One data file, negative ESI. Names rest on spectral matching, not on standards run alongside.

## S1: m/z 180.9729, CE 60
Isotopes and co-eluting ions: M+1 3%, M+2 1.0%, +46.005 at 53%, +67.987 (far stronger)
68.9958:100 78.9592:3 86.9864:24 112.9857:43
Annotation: Unassigned. Elutes at 455 s.

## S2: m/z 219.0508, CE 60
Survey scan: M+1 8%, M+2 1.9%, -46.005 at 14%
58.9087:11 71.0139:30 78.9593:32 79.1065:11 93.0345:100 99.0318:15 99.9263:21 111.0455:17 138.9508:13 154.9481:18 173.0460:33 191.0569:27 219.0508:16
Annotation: Ion formula C8H11O7-; adduct and structure open. Elutes at 457 s.
Fragment ions: 71.0139 = C3H3O2-; 93.0345 = C6H5O-; 111.0455 = C6H7O2-; 173.0460 = C7H9O5- (CH2O2 lost); 191.0569 = C7H11O6- (CO lost); 219.0508 = precursor

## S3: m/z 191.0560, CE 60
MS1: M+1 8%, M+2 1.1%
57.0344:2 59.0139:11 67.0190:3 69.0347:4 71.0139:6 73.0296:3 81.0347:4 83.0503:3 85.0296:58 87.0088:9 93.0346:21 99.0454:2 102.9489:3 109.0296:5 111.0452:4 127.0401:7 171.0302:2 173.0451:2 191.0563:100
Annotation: Quinic acid, C7H12O6, [M-H]-, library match (level 2). SMILES C1(O)CC(O)(C(=O)O)CC(O)C1O Co-elutes with S2, which gives this ion as a fragment: possibly formed in the source. Elutes at 460 s.
Fragment ions: 57.0344 = C3H5O-; 59.0139 = C2H3O2- acetate or sugar cross-ring ion; 67.0190 = C4H3O-; 69.0347 = C4H5O-; 71.0139 = C3H3O2-; 73.0296 = C3H5O2-; 81.0347 = C5H5O-; 83.0503 = C5H7O-; 85.0296 = C4H5O2-; 87.0088 = C3H3O3-; 93.0346 = C6H5O- (CH6O5 lost); 99.0454 = C5H7O2- (C2H4O4 lost); 109.0296 = C6H5O2- (CH6O4 lost); 111.0452 = C6H7O2- (CH4O4 lost); 127.0401 = C6H7O3- (CH2O2 + H2O lost); 173.0451 = C7H9O5- (H2O lost); 191.0563 = precursor

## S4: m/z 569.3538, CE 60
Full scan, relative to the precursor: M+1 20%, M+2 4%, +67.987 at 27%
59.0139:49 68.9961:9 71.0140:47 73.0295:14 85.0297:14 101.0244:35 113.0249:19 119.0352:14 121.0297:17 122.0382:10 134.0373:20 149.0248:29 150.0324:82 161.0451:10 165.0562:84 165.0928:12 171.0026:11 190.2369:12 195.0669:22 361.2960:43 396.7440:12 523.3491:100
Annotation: Ion formula C27H53O12-; adduct and structure open. Elutes at 456 s.
Fragment ions: 59.0139 = C2H3O2-; 71.0140 = C3H3O2-; 73.0295 = C3H5O2-; 85.0297 = C4H5O2-; 101.0244 = C4H5O3-; 113.0249 = C5H5O3-; 119.0352 = C4H7O4-; 121.0297 = C7H5O2-; 134.0373 = C8H6O2-•; 149.0248 = C8H5O3-; 150.0324 = C8H6O3-•; 161.0451 = C6H9O5-; 165.0562 = C9H9O3-; 165.0928 = C10H13O2-; 195.0669 = C10H11O4-; 361.2960 = C20H41O5-; 523.3491 = C26H51O10- (CH2O2 lost)

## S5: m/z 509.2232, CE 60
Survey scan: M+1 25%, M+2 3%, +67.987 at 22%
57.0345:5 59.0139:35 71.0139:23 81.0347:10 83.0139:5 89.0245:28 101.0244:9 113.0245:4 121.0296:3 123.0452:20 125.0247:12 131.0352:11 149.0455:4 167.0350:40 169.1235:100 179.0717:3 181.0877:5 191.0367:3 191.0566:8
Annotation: Ion formula C22H37O13-; adduct and structure open. Elutes at 458 s.
Fragment ions: 57.0345 = C3H5O-; 59.0139 = C2H3O2-; 71.0139 = C3H3O2-; 81.0347 = C5H5O-; 83.0139 = C4H3O2-; 89.0245 = C3H5O3-; 101.0244 = C4H5O3-; 123.0452 = C7H7O2-; 125.0247 = C6H5O3-; 131.0352 = C5H7O4-; 149.0455 = C5H9O5-; 167.0350 = C8H7O4-; 169.1235 = C10H17O2-; 181.0877 = C10H13O3-; 191.0566 = C7H11O6-

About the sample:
Acquired on: Thermo Q Exactive Orbitrap
Method: negative mode
Run type: pooled QC
This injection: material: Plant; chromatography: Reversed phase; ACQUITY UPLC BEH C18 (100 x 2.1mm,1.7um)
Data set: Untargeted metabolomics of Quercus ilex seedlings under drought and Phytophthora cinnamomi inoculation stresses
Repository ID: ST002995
